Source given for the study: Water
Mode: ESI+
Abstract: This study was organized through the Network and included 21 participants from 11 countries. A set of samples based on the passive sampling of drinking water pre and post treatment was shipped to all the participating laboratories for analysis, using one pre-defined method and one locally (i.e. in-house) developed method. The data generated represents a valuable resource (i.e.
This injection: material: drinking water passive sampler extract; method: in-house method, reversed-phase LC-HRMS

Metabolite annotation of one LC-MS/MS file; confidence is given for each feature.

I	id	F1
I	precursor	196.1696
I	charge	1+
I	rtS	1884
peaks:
69.0706;100 = C5H9+
95.0857;62 = C7H11+
138.1271;66 = C9H16N+ loss of C3H6O
141.0007;62
158.1546;76 = C9H20NO+ loss of C3H2
$$$$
The ion is C12H22NO+. (p = 0.98)

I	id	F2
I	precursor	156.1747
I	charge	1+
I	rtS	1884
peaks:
55.0551;3 = C4H7+
58.0659;8 = C3H8N+ loss of C7H14
69.0707;3 = C5H9+ loss of C5H13N
72.0813;2 = C4H10N+ loss of C6H12
74.0972;3 = C4H12N+ loss of C6H10
83.0862;1 = C6H11+ loss of C4H11N
86.0966;1 = C5H12N+ loss of C5H10
100.1124;1 = C6H14N+ loss of C4H8
116.1434;1 = C7H18N+ loss of C3H4
126.1278;6 = C8H16N+ loss of C2H6
140.1432;5 = C9H18N+ loss of CH4
141.1512;3
156.1746;100 = C10H22N+ precursor
$$$$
The ion is C10H22N+. (p = 1.00).
Candidates for C10H22N [M]+, with the chance of each: 1,1,4,4-tetramethylazepan-1-ium, CC1(C)CCC[N+](C)(C)CC1, p=0.10; 1,1,2,2,3,3-hexamethylpyrrolidin-1-ium, CC1(C)CC[N+](C)(C)C1(C)C, p=0.04; not listed, p=0.86

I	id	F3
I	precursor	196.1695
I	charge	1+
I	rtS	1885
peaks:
81.0702;1 = C6H9+
84.0449;1 = C4H6NO+
95.0858;1 = C7H11+
196.1695;100 = C12H22NO+ precursor
$$$$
The ion is C12H22NO+. (p = 1.00)
